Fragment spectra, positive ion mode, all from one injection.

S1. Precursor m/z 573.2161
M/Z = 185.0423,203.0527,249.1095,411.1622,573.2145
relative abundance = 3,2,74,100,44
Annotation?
Composition C24H38NaO14+; not identified further. RT 4.4 min.
Fragment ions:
  249.1095 = C12H18NaO4+
  411.1622 = C18H28NaO9+
  573.2145 = C24H38NaO14+ (precursor)

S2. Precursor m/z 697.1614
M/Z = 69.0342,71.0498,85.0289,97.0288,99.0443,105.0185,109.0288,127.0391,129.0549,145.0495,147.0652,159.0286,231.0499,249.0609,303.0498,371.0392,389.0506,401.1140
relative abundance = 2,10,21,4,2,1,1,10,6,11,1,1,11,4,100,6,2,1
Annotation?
Composition C30H33O19+; not identified further. Likely class: Flavonoids. RT 4.5 min.
Fragment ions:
  71.0498 = C4H7O+
  85.0289 = C4H5O2+
  97.0288 = C5H5O2+
  127.0391 = C6H7O3+
  129.0549 = C6H9O3+
  145.0495 = C6H9O4+
  231.0499 = C9H11O7+
  249.0609 = C9H13O8+
  303.0498 = C15H11O7+
  371.0392 = C18H11O9+

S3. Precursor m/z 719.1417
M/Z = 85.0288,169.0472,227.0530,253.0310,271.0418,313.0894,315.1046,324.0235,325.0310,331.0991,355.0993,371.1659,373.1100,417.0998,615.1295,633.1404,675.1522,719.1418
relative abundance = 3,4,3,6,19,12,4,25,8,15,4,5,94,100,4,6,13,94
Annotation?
Likely formula C30H32O19 ([M+Na]+, ion C30H32NaO19+). Likely class: Flavonoids. RT 4.5 min.
Fragment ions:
  169.0472 = C6H10NaO4+
  253.0310 = C9H10NaO7+
  271.0418 = C9H12NaO8+
  313.0894 = C12H18NaO8+
  315.1046 = C12H20NaO8+
  324.0235 = C15H9NaO7+•
  325.0310 = C15H10NaO7+
  331.0991 = C12H20NaO9+
  371.1659 = C25H23O3+
  373.1100 = C14H22NaO10+
  417.0998 = C15H22NaO12+
  633.1404 = C27H30NaO16+ (loss of C3H2O3)
  675.1522 = C29H32NaO17+ (loss of CO2)
  719.1418 = C30H32NaO19+ (precursor)
Candidates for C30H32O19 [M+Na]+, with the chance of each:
  Quercetin 3-(6''-malonylneohesperidoside), CC1OC(OC2C(Oc3c(-c4ccc(O)c(O)c4)oc4cc(O)cc(O)c4c3=O)OC(COC(=O)CC(=O)O)C(O)C2O)C(O)C(O)C1O 0.49
  CC1OC(OCC2OC(Oc3c(-c4ccc(O)c(O)c4)oc4cc(O)cc(O)c4c3=O)C(O)C(OC(=O)CC(=O)O)C2O)C(O)C(O)C1O 0.19
  other 0.32

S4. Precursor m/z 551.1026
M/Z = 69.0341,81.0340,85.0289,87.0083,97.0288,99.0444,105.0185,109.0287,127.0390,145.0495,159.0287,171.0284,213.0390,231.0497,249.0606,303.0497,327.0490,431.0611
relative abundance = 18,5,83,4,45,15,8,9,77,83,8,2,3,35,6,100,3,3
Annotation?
C24H22O15, [M+H]+: Quercetin 3-O-malonylglucoside or an isomer (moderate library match). O=C(O)CC(=O)OCC1OC(Oc2c(-c3ccc(O)c(O)c3)oc3cc(O)cc(O)c3c2=O)C(O)C(O)C1O. Belongs to Phenylpropanoids and polyketides / Flavonoids. RT 4.5 min.
Fragment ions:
  69.0341 = C4H5O+
  81.0340 = C5H5O+
  85.0289 = C4H5O2+
  87.0083 = C3H3O3+
  97.0288 = C5H5O2+
  99.0444 = C5H7O2+
  105.0185 = C3H5O4+
  109.0287 = C6H5O2+
  127.0390 = C6H7O3+
  145.0495 = C6H9O4+
  159.0287 = C6H7O5+
  231.0497 = C9H11O7+
  303.0497 = C15H11O7+

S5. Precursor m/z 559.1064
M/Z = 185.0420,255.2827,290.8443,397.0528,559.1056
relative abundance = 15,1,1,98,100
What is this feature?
Composition C24H24NaO14+; not identified further. RT 4.5 min.
Fragment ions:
  185.0420 = C6H10NaO5+
  397.0528 = C18H14NaO9+
  559.1056 = C24H24NaO14+ (precursor)
Candidates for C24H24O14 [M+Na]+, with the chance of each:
  O=C(O)CC(=O)Oc1c(C2C=CC(O)=CC2)oc2cc(OC3OC(CO)C(O)C(O)C3O)cc(O)c2c1=O 0.07
  COc1c(-c2ccc(O)c(O)c2)oc2cc(OC3OC(CO)C(O)C(O)C3O)cc(OCC(=O)O)c2c1=O 0.03
  other 0.90

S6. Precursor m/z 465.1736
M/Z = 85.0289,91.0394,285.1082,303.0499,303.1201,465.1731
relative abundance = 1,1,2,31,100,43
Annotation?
Likely formula C21H30O10 ([M+Na]+, ion C21H30NaO10+). RT 4.5 min.
Fragment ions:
  303.1201 = C15H20NaO5+
  465.1731 = C21H30NaO10+ (precursor)

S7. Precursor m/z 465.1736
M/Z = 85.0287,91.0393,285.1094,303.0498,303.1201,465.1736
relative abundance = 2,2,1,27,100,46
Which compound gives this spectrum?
Likely formula C21H30O10 ([M+Na]+, ion C21H30NaO10+). RT 4.5 min.
Fragment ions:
  303.1201 = C15H20NaO5+
  465.1736 = C21H30NaO10+ (precursor)

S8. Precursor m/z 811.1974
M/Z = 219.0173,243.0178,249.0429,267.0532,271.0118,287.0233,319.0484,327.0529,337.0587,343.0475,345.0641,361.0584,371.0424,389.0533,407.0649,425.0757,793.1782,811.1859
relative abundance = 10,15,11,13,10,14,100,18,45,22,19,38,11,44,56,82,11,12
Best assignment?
No annotation. RT 4.5 min.

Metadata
Source: Rumex scutatus
Acquired on: Orbitrap Fusion
Sample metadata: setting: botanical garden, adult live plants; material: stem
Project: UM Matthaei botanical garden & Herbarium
Tags: Plant peptides
Repository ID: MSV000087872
